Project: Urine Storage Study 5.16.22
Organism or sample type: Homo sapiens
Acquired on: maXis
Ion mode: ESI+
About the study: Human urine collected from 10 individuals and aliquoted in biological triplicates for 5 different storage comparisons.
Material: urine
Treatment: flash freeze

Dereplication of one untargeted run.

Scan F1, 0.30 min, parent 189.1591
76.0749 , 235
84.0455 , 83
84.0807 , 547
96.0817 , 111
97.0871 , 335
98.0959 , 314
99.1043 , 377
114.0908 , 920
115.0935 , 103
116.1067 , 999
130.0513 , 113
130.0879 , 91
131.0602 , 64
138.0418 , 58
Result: Composition C9H21N2O2+; not identified further.
Assigned peaks: m/z 76.0749 C3H10NO+; m/z 84.0807 C5H10N+; m/z 98.0959 C6H12N+; m/z 114.0908 C6H12NO+; m/z 116.1067 C6H14NO+

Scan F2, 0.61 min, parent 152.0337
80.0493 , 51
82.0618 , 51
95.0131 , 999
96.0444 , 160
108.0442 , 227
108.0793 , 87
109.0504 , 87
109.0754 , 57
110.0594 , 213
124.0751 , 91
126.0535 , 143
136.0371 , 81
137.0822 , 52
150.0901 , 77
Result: Composition C7H6NO3+; not identified further.
Structure candidates, most likely first: 21% N-(2-furoyl)glycine, O=C(O)CNC(=O)c1ccco1 as [M+H-H2O]+; 5% cyanomethyl furan-3-carboxylate, N#CCOC(=O)c1ccoc1 as [M+H]+; 74% something else
Assigned peaks: m/z 80.0493 C5H6N+; m/z 95.0131 C5H3O2+; m/z 96.0444 C5H6NO+; m/z 108.0442 C6H6NO+

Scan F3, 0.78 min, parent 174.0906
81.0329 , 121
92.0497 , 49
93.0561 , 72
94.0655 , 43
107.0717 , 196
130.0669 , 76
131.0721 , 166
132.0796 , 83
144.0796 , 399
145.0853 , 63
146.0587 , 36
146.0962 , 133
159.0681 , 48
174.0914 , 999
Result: Composition C11H12NO+; not identified further.
Structure candidates, most likely first: 6% C[n+]1cccc(Cc2ccco2)c1 as [M]+ (in silico); 4% 5-(furan-2-ylmethyl)-2-methylpyridine, Cc1ccc(Cc2ccco2)cn1 as [M+H]+; 90% something else
Assigned peaks: m/z 81.0329 C5H5O+; m/z 92.0497 C6H6N+; m/z 93.0561 C6H7N+•; m/z 94.0655 C6H8N+; m/z 107.0717 C7H9N+•; m/z 131.0721 C9H9N+•; m/z 132.0796 C9H10N+; m/z 144.0796 C10H10N+; m/z 146.0587 C9H8NO+; m/z 146.0962 C10H12N+; m/z 159.0681 C10H9NO+•; m/z 174.0914 precursor

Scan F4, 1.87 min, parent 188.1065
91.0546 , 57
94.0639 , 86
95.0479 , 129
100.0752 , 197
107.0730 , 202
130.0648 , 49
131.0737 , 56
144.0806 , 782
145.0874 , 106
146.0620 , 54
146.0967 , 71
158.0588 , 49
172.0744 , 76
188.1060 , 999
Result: Composition C12H14NO+; not identified further.
Assigned peaks: m/z 91.0546 C7H7+; m/z 94.0639 C6H8N+; m/z 95.0479 C6H7O+; m/z 100.0752 C5H10NO+; m/z 107.0730 C7H9N+•; m/z 130.0648 C9H8N+; m/z 144.0806 C10H10N+; m/z 145.0874 C10H11N+•; m/z 146.0967 C10H12N+; m/z 158.0588 C10H8NO+; m/z 172.0744 C11H10NO+; m/z 188.1060 precursor

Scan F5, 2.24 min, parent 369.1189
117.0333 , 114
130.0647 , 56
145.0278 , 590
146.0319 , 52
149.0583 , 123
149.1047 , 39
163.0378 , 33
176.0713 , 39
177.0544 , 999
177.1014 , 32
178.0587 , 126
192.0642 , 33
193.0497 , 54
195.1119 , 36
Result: [M+H]+ of C17H20O9: 3-O-Feruloylquinic acid, COc1cc(C=CC(=O)OC2CC(O)(C(=O)O)CC(O)C2O)ccc1O, or an isomer much like it. Likely class: Organooxygen compounds.
Structure candidates for C17H20O9 [M+H]+, most likely first: 34% 3-O-Feruloylquinic acid, COc1cc(C=CC(=O)OC2CC(O)(C(=O)O)CC(O)C2O)ccc1O; 8% COc1ccc(C=CC(=O)OC2CC(O)(C(=O)O)CC(O)C2O)cc1O; 4% 4-Feruloylquinic acid, COc1cc(C=CC(=O)OC2C(O)CC(O)(C(=O)O)CC2O)ccc1O; 54% something else
Assigned peaks: m/z 117.0333 C8H5O+; m/z 145.0278 C9H5O2+; m/z 149.0583 C9H9O2+; m/z 177.0544 C10H9O3+; m/z 193.0497 C10H9O4+

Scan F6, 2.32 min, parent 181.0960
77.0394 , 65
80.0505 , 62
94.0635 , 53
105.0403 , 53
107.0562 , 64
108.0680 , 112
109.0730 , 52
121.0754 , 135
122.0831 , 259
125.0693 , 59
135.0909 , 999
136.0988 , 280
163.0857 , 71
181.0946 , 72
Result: Composition C9H13N2O2+; not identified further.
Assigned peaks: m/z 108.0680 C6H8N2+•; m/z 121.0754 C7H9N2+; m/z 122.0831 C7H10N2+•; m/z 135.0909 C8H11N2+; m/z 136.0988 C8H12N2+•; m/z 163.0857 C9H11N2O+; m/z 181.0946 precursor

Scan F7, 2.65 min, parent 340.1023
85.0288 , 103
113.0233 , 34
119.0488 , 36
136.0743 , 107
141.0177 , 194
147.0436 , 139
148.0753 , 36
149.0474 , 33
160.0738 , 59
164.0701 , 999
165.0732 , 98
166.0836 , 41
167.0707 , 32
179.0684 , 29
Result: Likely formula C15H17NO8 ([M+H]+, ion C15H18NO8+). Likely class: Organooxygen compounds.
Structure candidates for C15H17NO8 [M+H]+, most likely first: 28% O=C1CCc2cc(OC3OC(C(=O)O)C(O)C(O)C3O)ccc2N1; 4% C=CC(=O)Nc1ccc(OC2OC(C(=O)O)C(O)C(O)C2O)cc1; 4% 5-Hydroxy-6-methoxyindole glucuronide, COc1cc2[nH]ccc2cc1OC1OC(C(=O)O)C(O)C(O)C1O; 64% something else
Assigned peaks: m/z 85.0288 C4H5O2+; m/z 136.0743 C8H10NO+; m/z 141.0177 C6H5O4+; m/z 147.0436 C9H7O2+; m/z 164.0701 C9H10NO2+

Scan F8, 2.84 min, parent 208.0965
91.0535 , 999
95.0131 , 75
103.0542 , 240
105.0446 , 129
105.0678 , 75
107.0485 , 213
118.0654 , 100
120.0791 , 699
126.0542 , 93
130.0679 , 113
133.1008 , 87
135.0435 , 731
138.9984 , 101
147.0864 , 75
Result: Likely formula C11H13NO3 ([M+H]+, ion C11H14NO3+).
Structure candidates for C11H13NO3 [M+H]+, most likely first: 26% Toloxatone, Cc1cccc(N2CC(CO)OC2=O)c1; 74% something else
Assigned peaks: m/z 91.0535 C7H7+; m/z 95.0131 C5H3O2+; m/z 103.0542 C8H7+; m/z 107.0485 C7H7O+; m/z 118.0654 C8H8N+; m/z 126.0542 C6H8NO2+; m/z 133.1008 C10H13+; m/z 135.0435 C8H7O2+

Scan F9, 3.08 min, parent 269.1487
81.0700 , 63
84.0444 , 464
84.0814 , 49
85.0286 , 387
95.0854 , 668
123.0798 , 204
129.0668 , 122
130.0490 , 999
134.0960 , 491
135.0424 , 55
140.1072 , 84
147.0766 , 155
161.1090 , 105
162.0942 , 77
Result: Likely formula C13H20N2O4 ([M+H]+, ion C13H21N2O4+).
Assigned peaks: m/z 81.0700 C6H9+; m/z 84.0444 C4H6NO+; m/z 84.0814 C5H10N+; m/z 85.0286 C4H5O2+; m/z 95.0854 C7H11+; m/z 123.0798 C8H11O+; m/z 130.0490 C5H8NO3+; m/z 134.0960 C9H12N+; m/z 140.1072 C8H14NO+; m/z 147.0766 C5H11N2O3+

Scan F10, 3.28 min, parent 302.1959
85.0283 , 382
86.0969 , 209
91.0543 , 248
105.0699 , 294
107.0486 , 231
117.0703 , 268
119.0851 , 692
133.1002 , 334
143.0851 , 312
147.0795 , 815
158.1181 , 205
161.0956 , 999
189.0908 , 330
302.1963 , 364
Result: Composition C15H28NO5+; not identified further.
Assigned peaks: m/z 85.0283 C4H5O2+; m/z 86.0969 C5H12N+; m/z 91.0543 C7H7+; m/z 105.0699 C8H9+; m/z 107.0486 C7H7O+; m/z 117.0703 C9H9+; m/z 119.0851 C9H11+; m/z 133.1002 C10H13+; m/z 143.0851 C11H11+; m/z 147.0795 C10H11O+; m/z 161.0956 C11H13O+; m/z 189.0908 C12H13O2+; m/z 302.1963 precursor

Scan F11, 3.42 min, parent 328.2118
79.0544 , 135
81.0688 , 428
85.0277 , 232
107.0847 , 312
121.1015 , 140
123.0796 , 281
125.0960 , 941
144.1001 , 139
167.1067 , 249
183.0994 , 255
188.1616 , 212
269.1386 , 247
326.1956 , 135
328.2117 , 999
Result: Composition C17H30NO5+; not identified further.
Assigned peaks: m/z 79.0544 C6H7+; m/z 81.0688 C6H9+; m/z 85.0277 C4H5O2+; m/z 107.0847 C8H11+; m/z 121.1015 C9H13+; m/z 123.0796 C8H11O+; m/z 125.0960 C8H13O+; m/z 167.1067 C10H15O2+; m/z 269.1386 C14H21O5+; m/z 328.2117 precursor

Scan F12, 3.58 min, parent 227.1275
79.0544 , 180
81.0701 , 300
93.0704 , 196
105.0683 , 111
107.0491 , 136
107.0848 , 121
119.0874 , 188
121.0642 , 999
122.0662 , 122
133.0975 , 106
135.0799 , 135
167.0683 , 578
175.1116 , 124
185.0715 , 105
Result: Composition C12H19O4+; not identified further. May be an in-source fragment.
Assigned peaks: m/z 79.0544 C6H7+; m/z 81.0701 C6H9+; m/z 93.0704 C7H9+; m/z 107.0491 C7H7O+; m/z 107.0848 C8H11+; m/z 121.0642 C8H9O+; m/z 135.0799 C9H11O+

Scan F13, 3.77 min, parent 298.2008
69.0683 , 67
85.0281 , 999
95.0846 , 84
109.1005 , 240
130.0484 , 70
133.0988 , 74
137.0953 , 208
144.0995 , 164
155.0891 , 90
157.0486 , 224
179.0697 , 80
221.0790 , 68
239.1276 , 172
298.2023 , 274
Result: Composition C16H28NO4+; not identified further. Likely class: Fatty Acyls.
Assigned peaks: m/z 85.0281 C4H5O2+; m/z 95.0846 C7H11+; m/z 109.1005 C8H13+; m/z 137.0953 C9H13O+; m/z 157.0486 C7H9O4+; m/z 239.1276 C13H19O4+; m/z 298.2023 precursor

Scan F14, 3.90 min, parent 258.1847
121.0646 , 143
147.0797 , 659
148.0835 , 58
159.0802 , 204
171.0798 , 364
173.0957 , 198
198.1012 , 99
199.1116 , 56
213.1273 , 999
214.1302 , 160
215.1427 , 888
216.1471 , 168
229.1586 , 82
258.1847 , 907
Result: Composition C17H24NO+; not identified further. Likely class: Morphinans.
Assigned peaks: m/z 121.0646 C8H9O+; m/z 147.0797 C10H11O+; m/z 159.0802 C11H11O+; m/z 171.0798 C12H11O+; m/z 173.0957 C12H13O+; m/z 199.1116 C14H15O+; m/z 213.1273 C15H17O+; m/z 215.1427 C15H19O+; m/z 229.1586 C16H21O+; m/z 258.1847 precursor

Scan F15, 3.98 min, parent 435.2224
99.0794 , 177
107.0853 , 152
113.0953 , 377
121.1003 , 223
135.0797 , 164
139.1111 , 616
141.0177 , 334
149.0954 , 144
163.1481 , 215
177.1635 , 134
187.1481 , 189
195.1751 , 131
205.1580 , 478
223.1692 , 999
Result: Likely formula C20H34O10 ([M+H]+, ion C20H35O10+). Likely class: Fatty Acyls.
Assigned peaks: m/z 99.0794 C6H11O+; m/z 107.0853 C8H11+; m/z 113.0953 C7H13O+; m/z 121.1003 C9H13+; m/z 135.0797 C9H11O+; m/z 139.1111 C9H15O+; m/z 141.0177 C6H5O4+; m/z 149.0954 C10H13O+; m/z 163.1481 C12H19+; m/z 177.1635 C13H21+; m/z 187.1481 C14H19+; m/z 205.1580 C14H21O+; m/z 223.1692 C14H23O2+

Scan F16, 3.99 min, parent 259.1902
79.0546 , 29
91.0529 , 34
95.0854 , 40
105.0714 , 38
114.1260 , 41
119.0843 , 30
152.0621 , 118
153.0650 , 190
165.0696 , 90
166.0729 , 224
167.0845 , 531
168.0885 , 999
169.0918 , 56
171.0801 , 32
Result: No confident match or formula.

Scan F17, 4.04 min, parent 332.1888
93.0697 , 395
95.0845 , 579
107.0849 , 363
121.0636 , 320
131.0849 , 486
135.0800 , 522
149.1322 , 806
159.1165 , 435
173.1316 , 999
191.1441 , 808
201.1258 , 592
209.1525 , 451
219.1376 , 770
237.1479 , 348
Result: Composition C16H30NO4S+; not identified further.
Assigned peaks: m/z 93.0697 C7H9+; m/z 95.0845 C7H11+; m/z 107.0849 C8H11+; m/z 121.0636 C8H9O+; m/z 131.0849 C10H11+; m/z 135.0800 C9H11O+; m/z 149.1322 C11H17+; m/z 159.1165 C12H15+; m/z 173.1316 C13H17+; m/z 201.1258 C14H17O+; m/z 209.1525 C13H21O2+; m/z 219.1376 C14H19O2+; m/z 237.1479 C14H21O3+

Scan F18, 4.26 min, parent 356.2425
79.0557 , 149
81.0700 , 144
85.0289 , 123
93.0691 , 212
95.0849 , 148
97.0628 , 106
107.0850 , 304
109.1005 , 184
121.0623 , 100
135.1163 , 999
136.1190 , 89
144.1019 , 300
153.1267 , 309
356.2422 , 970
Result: Composition C19H34NO5+; not identified further.
Assigned peaks: m/z 81.0700 C6H9+; m/z 85.0289 C4H5O2+; m/z 93.0691 C7H9+; m/z 95.0849 C7H11+; m/z 107.0850 C8H11+; m/z 109.1005 C8H13+; m/z 135.1163 C10H15+; m/z 144.1019 C7H14NO2+; m/z 153.1267 C10H17O+; m/z 356.2422 precursor

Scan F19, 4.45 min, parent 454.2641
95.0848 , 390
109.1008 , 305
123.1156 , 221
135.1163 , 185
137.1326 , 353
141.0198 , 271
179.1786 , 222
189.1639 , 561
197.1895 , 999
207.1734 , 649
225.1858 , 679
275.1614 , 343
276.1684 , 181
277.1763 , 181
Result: Composition C20H40NO10+; not identified further.
Assigned peaks: m/z 95.0848 C7H11+; m/z 109.1008 C8H13+; m/z 123.1156 C9H15+; m/z 135.1163 C10H15+; m/z 137.1326 C10H17+; m/z 179.1786 C13H23+; m/z 189.1639 C14H21+; m/z 197.1895 C13H25O+; m/z 207.1734 C14H23O+

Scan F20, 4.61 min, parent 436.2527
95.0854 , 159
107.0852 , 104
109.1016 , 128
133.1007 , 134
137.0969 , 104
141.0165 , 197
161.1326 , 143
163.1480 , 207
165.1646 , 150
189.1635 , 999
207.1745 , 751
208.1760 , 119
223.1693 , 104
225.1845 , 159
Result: Likely formula C20H34O9 ([M+NH4]+, ion C20H38NO9+).
Assigned peaks: m/z 95.0854 C7H11+; m/z 107.0852 C8H11+; m/z 109.1016 C8H13+; m/z 133.1007 C10H13+; m/z 161.1326 C12H17+; m/z 163.1480 C12H19+; m/z 189.1635 C14H21+; m/z 207.1745 C14H23O+; m/z 223.1693 C14H23O2+; m/z 225.1845 C14H25O2+

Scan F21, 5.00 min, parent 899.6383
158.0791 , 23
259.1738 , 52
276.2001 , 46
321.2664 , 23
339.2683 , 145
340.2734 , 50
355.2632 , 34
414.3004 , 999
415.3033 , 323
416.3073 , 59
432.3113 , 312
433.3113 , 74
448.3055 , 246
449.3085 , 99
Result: Composition C52H87N2O10+; not identified further. Likely class: Steroids and steroid derivatives.
Assigned peaks: m/z 339.2683 C24H35O+; m/z 414.3004 C26H40NO3+; m/z 448.3055 C26H42NO5+

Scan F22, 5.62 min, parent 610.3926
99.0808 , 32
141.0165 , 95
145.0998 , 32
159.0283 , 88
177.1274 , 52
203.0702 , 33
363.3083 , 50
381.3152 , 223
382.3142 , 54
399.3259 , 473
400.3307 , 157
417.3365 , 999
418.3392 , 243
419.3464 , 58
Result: Likely formula C33H52O9 ([M+NH4]+, ion C33H56NO9+). Likely class: Steroids and steroid derivatives.
Assigned peaks: m/z 159.0283 C6H7O5+; m/z 177.1274 C12H17O+; m/z 363.3083 C20H43O5+; m/z 381.3152 C27H41O+; m/z 399.3259 C27H43O2+; m/z 417.3365 C27H45O3+

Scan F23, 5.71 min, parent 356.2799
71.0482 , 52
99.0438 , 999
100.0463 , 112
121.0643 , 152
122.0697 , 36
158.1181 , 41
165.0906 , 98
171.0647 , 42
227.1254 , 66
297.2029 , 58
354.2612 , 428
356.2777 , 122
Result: Tentative composition C20H38NO4+.
Assigned peaks: m/z 71.0482 C4H7O+; m/z 99.0438 C5H7O2+; m/z 121.0643 C8H9O+; m/z 165.0906 C10H13O2+; m/z 171.0647 C8H11O4+; m/z 356.2777 precursor

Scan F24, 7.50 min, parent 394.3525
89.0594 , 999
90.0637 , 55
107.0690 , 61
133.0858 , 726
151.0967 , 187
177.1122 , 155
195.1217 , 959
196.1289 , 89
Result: Likely formula C21H44O5 ([M+NH4]+, ion C21H48NO5+). Likely class: Organooxygen compounds.
Structure candidates for C21H44O5 [M+NH4]+, most likely first: 13% 2-[2-[2-(2-tridecoxyethoxy)ethoxy]ethoxy]ethanol, CCCCCCCCCCCCCOCCOCCOCCOCCO; 6% 2-[2-[2-(2-tridecan-7-yloxyethoxy)ethoxy]ethoxy]ethanol, CCCCCCC(CCCCCC)OCCOCCOCCOCCO; 4% CCCCCCCCCCCC(C)OCCOCCOCCOCCO (in silico); 77% something else
Assigned peaks: m/z 107.0690 C4H11O3+; m/z 151.0967 C6H15O4+; m/z 195.1217 C8H19O5+

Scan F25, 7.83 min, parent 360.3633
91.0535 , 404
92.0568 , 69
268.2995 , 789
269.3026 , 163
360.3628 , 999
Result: [M]+ of C25H46N: Cetalkonium, CCCCCCCCCCCCCCCC[N+](C)(C)Cc1ccccc1, or an isomer much like it. Likely class: Benzene and substituted derivatives.
Structure candidates for C25H46N [M]+, most likely first: 97% Cetalkonium, CCCCCCCCCCCCCCCC[N+](C)(C)Cc1ccccc1; 3% something else
Assigned peaks: m/z 91.0535 C7H7+; m/z 268.2995 C18H38N+; m/z 360.3628 precursor
